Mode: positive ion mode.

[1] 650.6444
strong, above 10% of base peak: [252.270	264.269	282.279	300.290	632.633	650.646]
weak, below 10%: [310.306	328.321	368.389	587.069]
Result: Lipid: Cer 18:1;O2/24:0 (C42H83NO3, [M+H]+). Double-bond positions are not determined. Elutes at 25.3 min.
Fragment ions: 650.646 C42H84NO3+ precursor; 632.633 C42H82NO2+; 368.389 C24H50NO+; 328.321 C20H42NO2+; 300.290 C18H38NO2+; 282.279 C18H36NO+; 264.269 C18H34N+; 252.270 C17H34N+

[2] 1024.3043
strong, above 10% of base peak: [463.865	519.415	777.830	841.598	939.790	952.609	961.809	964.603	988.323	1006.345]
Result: Not annotated. Elutes at 24.7 min.

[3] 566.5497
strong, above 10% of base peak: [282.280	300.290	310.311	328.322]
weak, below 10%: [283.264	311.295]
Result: Likely formula C36H71NO3 ([M+H]+, ion C36H72NO3+). (p = 0.99). Elutes at 23.5 min.
Fragment ions: 328.322 C20H42NO2+; 310.311 C20H40NO+; 300.290 C18H38NO2+; 283.264 C18H35O2+; 282.280 C18H36NO+
Possible structures for C36H71NO3 [M+H]+ (probability): N-hexadecanoyl-N-(2-hydroxyethyl)octadecanamide, CCCCCCCCCCCCCCCCCC(=O)N(CCO)C(=O)CCCCCCCCCCCCCCC, p=0.06; CCCCCCCCCCCCCCCCCC(=O)NCCOC(=O)CCCCCCCCCCCCCCC (in silico), p=0.03; CCCCCCCCCCCCCCCCCC(=O)OCCNC(=O)CCCCCCCCCCCCCCC (in silico), p=0.03; none of these, p=0.88

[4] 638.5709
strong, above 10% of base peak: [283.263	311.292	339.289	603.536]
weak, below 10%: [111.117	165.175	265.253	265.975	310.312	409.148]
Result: [M+NH4]+ of DG 18:1_18:1, C39H72O5 (rule-based lipid annotation). Double-bond positions are not determined. Elutes at 23.4 min.
Fragment ions: 603.536 C39H71O4+; 339.289 C21H39O3+; 310.312 C20H40NO+; 283.263 C18H35O2+; 265.253 C18H33O+; 111.117 C8H15+

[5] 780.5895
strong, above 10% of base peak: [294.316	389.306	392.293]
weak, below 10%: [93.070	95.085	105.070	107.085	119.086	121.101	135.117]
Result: Ion formula C45H83NO7P+; adduct and structure open. (p = 1.00). Elutes at 22.8 min.
Fragment ions: 389.306 C25H41O3+; 294.316 C20H40N+; 121.101 C9H13+; 95.085 C7H11+

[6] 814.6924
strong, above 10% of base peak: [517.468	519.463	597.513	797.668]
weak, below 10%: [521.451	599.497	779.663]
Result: Ion formula C51H92NO6+; adduct and structure open. (p = 0.91). Elutes at 25.7 min.
Fragment ions: 797.668 C51H89O6+; 597.513 C39H67NO3+•; 519.463 C30H63O6+

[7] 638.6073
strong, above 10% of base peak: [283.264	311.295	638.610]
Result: Ion formula C40H80NO4+; adduct and structure open. (p = 0.95). Elutes at 23.9 min.
Fragment ions: 638.610 C40H80NO4+ precursor; 311.295 C20H39O2+; 283.264 C18H35O2+

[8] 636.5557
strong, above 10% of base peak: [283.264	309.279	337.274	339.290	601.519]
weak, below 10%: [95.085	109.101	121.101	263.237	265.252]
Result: Head-group and chain ions give diacylglycerol: DG 18:1_18:2, C39H70O5, [M+NH4]+. Elutes at 22.5 min.
Fragment ions: 601.519 C39H69O4+; 339.290 C21H39O3+; 337.274 C21H37O3+; 309.279 C20H37O2+; 283.264 C18H35O2+; 265.252 C18H33O+; 263.237 C18H31O+; 121.101 C9H13+; 109.101 C8H13+; 95.085 C7H11+

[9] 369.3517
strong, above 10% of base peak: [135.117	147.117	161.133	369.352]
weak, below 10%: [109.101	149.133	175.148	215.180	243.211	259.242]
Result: Ion formula C27H45+; adduct and structure open. (p = 1.00). Elutes at 25.6 min.
Fragment ions: 369.352 C27H45+ precursor; 259.242 C19H31+; 243.211 C18H27+; 215.180 C16H23+; 175.148 C13H19+; 161.133 C12H17+; 149.133 C11H17+; 147.117 C11H15+; 135.117 C10H15+; 109.101 C8H13+

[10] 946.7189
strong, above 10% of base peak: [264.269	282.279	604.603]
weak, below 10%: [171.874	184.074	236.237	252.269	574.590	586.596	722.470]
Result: Likely formula C52H99NO13 ([M+H]+, ion C52H100NO13+). Likely class: Sphingolipids. (p = 0.97). Elutes at 23.1 min.
Fragment ions: 604.603 C40H78NO2+; 282.279 C18H36NO+; 264.269 C18H34N+; 252.269 C17H34N+; 236.237 C16H30N+

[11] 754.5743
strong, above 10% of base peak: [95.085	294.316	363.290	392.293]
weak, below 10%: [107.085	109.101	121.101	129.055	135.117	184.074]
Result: Ion formula C43H81NO7P+; adduct and structure open. (p = 1.00). Elutes at 22.6 min.
Fragment ions: 363.290 C23H39O3+; 294.316 C20H40N+; 184.074 C5H15NO4P+; 135.117 C10H15+; 129.055 C6H9O3+; 121.101 C9H13+; 109.101 C8H13+; 107.085 C8H11+; 95.085 C7H11+

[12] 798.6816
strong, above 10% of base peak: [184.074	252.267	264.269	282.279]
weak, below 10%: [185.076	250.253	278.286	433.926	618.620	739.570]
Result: Fragments are those of a hexosylceramide. Mass fits HexCer 18:1;O2/23:0, C47H91NO8, as [M+H]+. Elutes at 24.1 min.
Fragment ions: 618.620 C41H80NO2+; 282.279 C18H36NO+; 264.269 C18H34N+; 250.253 C17H32N+

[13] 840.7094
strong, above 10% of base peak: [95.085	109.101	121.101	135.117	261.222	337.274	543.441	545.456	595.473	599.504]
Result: Lipid: TG 50:6 (C53H90O6, [M+NH4]+). Elutes at 25.9 min.
Fragment ions: 599.504 C39H67O4+; 595.473 C39H63O4+; 545.456 C35H61O4+; 543.441 C35H59O4+; 337.274 C21H37O3+; 261.222 C18H29O+; 135.117 C10H15+; 121.101 C9H13+; 109.101 C8H13+; 95.085 C7H11+

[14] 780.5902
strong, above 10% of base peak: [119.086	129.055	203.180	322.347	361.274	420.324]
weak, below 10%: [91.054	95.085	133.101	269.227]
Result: Ion formula C45H83NO7P+; adduct and structure open. (p = 1.00). Elutes at 23.1 min.
Fragment ions: 361.274 C23H37O3+; 322.347 C22H44N+; 269.227 C20H29+; 203.180 C15H23+; 133.101 C10H13+; 129.055 C6H9O3+; 119.086 C9H11+; 95.085 C7H11+; 91.054 C7H7+

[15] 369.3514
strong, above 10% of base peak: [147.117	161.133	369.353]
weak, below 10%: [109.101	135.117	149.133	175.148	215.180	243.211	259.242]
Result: Ion formula C27H45+; adduct and structure open. (p = 1.00). Elutes at 25.3 min.
Fragment ions: 369.353 C27H45+ precursor; 259.242 C19H31+; 243.211 C18H27+; 215.180 C16H23+; 175.148 C13H19+; 161.133 C12H17+; 149.133 C11H17+; 147.117 C11H15+; 135.117 C10H15+; 109.101 C8H13+

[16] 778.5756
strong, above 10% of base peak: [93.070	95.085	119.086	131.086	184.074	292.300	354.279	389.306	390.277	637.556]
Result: Ion formula C45H81NO7P+; adduct and structure open. (p = 1.00). Elutes at 21.8 min.
Fragment ions: 637.556 C43H73O3+; 390.277 C20H41NO4P+; 389.306 C25H41O3+; 354.279 C24H36NO+; 292.300 C20H38N+; 184.074 C5H15NO4P+; 131.086 C10H11+; 119.086 C9H11+; 95.085 C7H11+; 93.070 C7H9+

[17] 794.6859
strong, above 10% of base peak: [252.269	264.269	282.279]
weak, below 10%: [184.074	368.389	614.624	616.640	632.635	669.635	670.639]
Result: Likely formula C48H93NO8 ([M+H-H2O]+, ion C48H92NO7+). Likely class: Sphingolipids. (p = 0.98). Elutes at 24.6 min.
Fragment ions: 616.640 C42H82NO+; 282.279 C18H36NO+; 264.269 C18H34N+; 252.269 C17H34N+

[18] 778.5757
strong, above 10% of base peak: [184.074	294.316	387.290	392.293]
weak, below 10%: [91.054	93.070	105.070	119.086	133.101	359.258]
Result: Ion formula C45H81NO7P+; adduct and structure open. (p = 1.00). Elutes at 22.5 min.
Fragment ions: 387.290 C25H39O3+; 359.258 C23H35O3+; 294.316 C20H40N+; 184.074 C5H15NO4P+; 133.101 C10H13+; 119.086 C9H11+; 105.070 C8H9+; 93.070 C7H9+; 91.054 C7H7+

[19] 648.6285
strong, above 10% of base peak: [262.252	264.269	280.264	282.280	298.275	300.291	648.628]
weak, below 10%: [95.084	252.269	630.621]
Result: Level 3: Cer 18:1;O2/24:1 | C42H81NO3 | [M+H]+. Elutes at 24.5 min.
Fragment ions: 648.628 C42H82NO3+ precursor; 630.621 C42H80NO2+; 300.291 C18H38NO2+; 298.275 C18H36NO2+; 282.280 C18H36NO+; 280.264 C18H34NO+; 264.269 C18H34N+; 262.252 C18H32N+; 252.269 C17H34N+

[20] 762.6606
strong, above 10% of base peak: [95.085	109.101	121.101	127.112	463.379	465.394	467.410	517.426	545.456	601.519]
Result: triacylglycerol; TG 44:3; C47H84O6; [M+NH4]+. Elutes at 25.6 min.
Fragment ions: 601.519 C39H69O4+; 545.456 C35H61O4+; 517.426 C33H57O4+; 467.410 C29H55O4+; 465.394 C29H53O4+; 463.379 C29H51O4+; 127.112 C8H15O+; 121.101 C9H13+; 109.101 C8H13+; 95.085 C7H11+

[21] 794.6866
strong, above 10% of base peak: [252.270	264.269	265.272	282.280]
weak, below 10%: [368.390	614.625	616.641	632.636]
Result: Likely formula C48H93NO8 ([M+H-H2O]+, ion C48H92NO7+). (p = 0.99). Elutes at 24.4 min.
Fragment ions: 616.641 C42H82NO+; 282.280 C18H36NO+; 264.269 C18H34N+; 252.270 C17H34N+

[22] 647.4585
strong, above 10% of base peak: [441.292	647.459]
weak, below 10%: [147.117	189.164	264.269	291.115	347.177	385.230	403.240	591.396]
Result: Likely formula C42H63O3P ([M+H]+, ion C42H64O3P+). (p = 0.96). Elutes at 24.8 min.
Fragment ions: 647.459 C42H64O3P+ precursor; 591.396 C38H56O3P+; 403.240 C24H36O3P+; 347.177 C20H28O3P+; 291.115 C16H20O3P+; 189.164 C14H21+; 147.117 C11H15+
Possible structures for C42H63O3P [M+H]+ (probability): Irgafos 168, CC(C)(C)c1ccc(OP(Oc2ccc(C(C)(C)C)cc2C(C)(C)C)Oc2ccc(C(C)(C)C)cc2C(C)(C)C)c(C(C)(C)C)c1, p=0.42; tris(3,5-ditert-butylphenyl) phosphite, CC(C)(C)c1cc(OP(Oc2cc(C(C)(C)C)cc(C(C)(C)C)c2)Oc2cc(C(C)(C)C)cc(C(C)(C)C)c2)cc(C(C)(C)C)c1, p=0.03; none of these, p=0.55

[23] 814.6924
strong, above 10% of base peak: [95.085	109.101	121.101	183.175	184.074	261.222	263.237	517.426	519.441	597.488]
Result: Level 3: TG 48:5 | C51H88O6 | [M+NH4]+. Only the total of carbons and double bonds is known. Elutes at 25.7 min.
Fragment ions: 597.488 C39H65O4+; 519.441 C33H59O4+; 517.426 C33H57O4+; 263.237 C18H31O+; 261.222 C18H29O+; 183.175 C12H23O+; 121.101 C9H13+; 109.101 C8H13+; 95.085 C7H11+

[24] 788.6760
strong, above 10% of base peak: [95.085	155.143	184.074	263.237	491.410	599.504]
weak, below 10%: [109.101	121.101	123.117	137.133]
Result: triacylglycerol; TG 46:4; C49H86O6; [M+NH4]+. Elutes at 25.6 min.
Fragment ions: 599.504 C39H67O4+; 491.410 C31H55O4+; 263.237 C18H31O+; 155.143 C10H19O+; 137.133 C10H17+; 123.117 C9H15+; 121.101 C9H13+; 109.101 C8H13+; 95.085 C7H11+

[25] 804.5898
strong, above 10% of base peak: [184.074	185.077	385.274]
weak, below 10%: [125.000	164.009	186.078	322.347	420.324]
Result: Ion formula C47H83NO7P+; adduct and structure open. Likely class: Glycerophospholipids. (p = 0.98). Elutes at 22.9 min.
Fragment ions: 385.274 C25H37O3+; 322.347 C22H44N+; 184.074 C5H15NO4P+

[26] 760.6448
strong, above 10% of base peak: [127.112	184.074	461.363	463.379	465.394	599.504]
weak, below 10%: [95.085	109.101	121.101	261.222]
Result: triacylglycerol; TG 44:4; C47H82O6; [M+NH4]+. Elutes at 25.0 min.
Fragment ions: 599.504 C39H67O4+; 465.394 C29H53O4+; 463.379 C29H51O4+; 461.363 C29H49O4+; 261.222 C18H29O+; 127.112 C8H15O+; 121.101 C9H13+; 109.101 C8H13+; 95.085 C7H11+

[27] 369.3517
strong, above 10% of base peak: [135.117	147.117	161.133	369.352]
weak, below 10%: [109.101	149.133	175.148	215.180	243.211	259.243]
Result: Ion formula C27H45+; adduct and structure open. (p = 1.00). Elutes at 25.5 min.
Fragment ions: 369.352 C27H45+ precursor; 259.243 C19H31+; 243.211 C18H27+; 215.180 C16H23+; 175.148 C13H19+; 161.133 C12H17+; 149.133 C11H17+; 147.117 C11H15+; 135.117 C10H15+; 109.101 C8H13+

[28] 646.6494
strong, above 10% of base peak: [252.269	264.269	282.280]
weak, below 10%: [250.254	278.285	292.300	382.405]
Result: ceramide; Cer 18:1;O2/25:0; C43H85NO3; [M+H-H2O]+. Double-bond positions are not determined. Elutes at 25.8 min.
Fragment ions: 292.300 C20H38N+; 282.280 C18H36NO+; 278.285 C19H36N+; 264.269 C18H34N+; 252.269 C17H34N+

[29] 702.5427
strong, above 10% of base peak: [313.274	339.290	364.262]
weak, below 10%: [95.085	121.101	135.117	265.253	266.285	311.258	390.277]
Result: Likely formula C39H76NO7P ([M+H]+, ion C39H77NO7P+). (p = 0.99). Elutes at 21.9 min.
Fragment ions: 390.277 C20H41NO4P+; 339.290 C21H39O3+; 313.274 C19H37O3+; 266.285 C18H36N+

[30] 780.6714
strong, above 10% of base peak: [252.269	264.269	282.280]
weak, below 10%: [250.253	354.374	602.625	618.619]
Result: Likely formula C47H91NO8 ([M+H-H2O]+, ion C47H90NO7+). (p = 0.99). Elutes at 24.1 min.
Fragment ions: 602.625 C41H80NO+; 282.280 C18H36NO+; 264.269 C18H34N+; 252.269 C17H34N+; 250.253 C17H32N+

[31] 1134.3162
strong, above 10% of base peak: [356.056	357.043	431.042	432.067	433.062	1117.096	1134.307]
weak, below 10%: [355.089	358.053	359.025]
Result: No annotation. Elutes at 25.6 min.

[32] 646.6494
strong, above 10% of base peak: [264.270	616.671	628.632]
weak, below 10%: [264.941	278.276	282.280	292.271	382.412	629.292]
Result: Cer 18:1;O2/25:0, C43H85NO3, [M+H-H2O]+; ceramide by its class-specific fragments. Double-bond positions are not determined. Elutes at 25.8 min.
Fragment ions: 282.280 C18H36NO+; 264.270 C18H34N+

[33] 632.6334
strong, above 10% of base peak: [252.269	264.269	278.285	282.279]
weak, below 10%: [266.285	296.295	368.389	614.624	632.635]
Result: [M+H-H2O]+ of Cer 42:1;O2, C42H83NO3 (rule-based lipid annotation). Elutes at 25.2 min.
Fragment ions: 632.635 C42H82NO2+ precursor; 614.624 C42H80NO+; 296.295 C19H38NO+; 282.279 C18H36NO+; 278.285 C19H36N+; 266.285 C18H36N+; 264.269 C18H34N+; 252.269 C17H34N+

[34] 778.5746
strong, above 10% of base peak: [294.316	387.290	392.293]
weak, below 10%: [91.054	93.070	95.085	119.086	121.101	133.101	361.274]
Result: Ion formula C45H81NO7P+; adduct and structure open. Likely class: Glycerophospholipids. (p = 1.00). Elutes at 22.0 min.
Fragment ions: 387.290 C25H39O3+; 361.274 C23H37O3+; 294.316 C20H40N+; 133.101 C10H13+; 121.101 C9H13+; 119.086 C9H11+; 95.085 C7H11+; 93.070 C7H9+; 91.054 C7H7+

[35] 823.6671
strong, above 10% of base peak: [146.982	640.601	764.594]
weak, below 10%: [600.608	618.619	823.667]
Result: Likely formula C46H93N2O6P ([M+Na]+, ion C46H93N2NaO6P+). (p = 0.92). Elutes at 24.0 min.
Fragment ions: 823.667 C46H93N2NaO6P+ precursor; 764.594 C43H84NNaO6P+; 146.982 C2H5NaO4P+

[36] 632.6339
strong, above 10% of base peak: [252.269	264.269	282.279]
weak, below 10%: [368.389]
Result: [M+H-H2O]+ of Cer 18:1;O2/24:0, C42H83NO3 (rule-based lipid annotation). Elutes at 25.4 min.
Fragment ions: 282.279 C18H36NO+; 264.269 C18H34N+; 252.269 C17H34N+

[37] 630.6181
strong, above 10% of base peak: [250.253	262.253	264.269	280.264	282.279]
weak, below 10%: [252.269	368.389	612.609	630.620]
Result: Fragments are those of a ceramide. Mass fits Cer 42:2;O2, C42H81NO3, as [M+H-H2O]+. Elutes at 24.6 min.
Fragment ions: 630.620 C42H80NO2+ precursor; 612.609 C42H78NO+; 282.279 C18H36NO+; 280.264 C18H34NO+; 264.269 C18H34N+; 262.253 C18H32N+; 252.269 C17H34N+; 250.253 C17H32N+

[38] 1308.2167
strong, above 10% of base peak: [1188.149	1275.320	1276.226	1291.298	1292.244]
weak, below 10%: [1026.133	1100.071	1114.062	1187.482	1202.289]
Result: Not annotated. Elutes at 24.6 min.

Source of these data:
Instrument: LTQ Velos ETD
Run details: run type: pooled QC; method: LC-MS/MS lipidomics positive mode
Data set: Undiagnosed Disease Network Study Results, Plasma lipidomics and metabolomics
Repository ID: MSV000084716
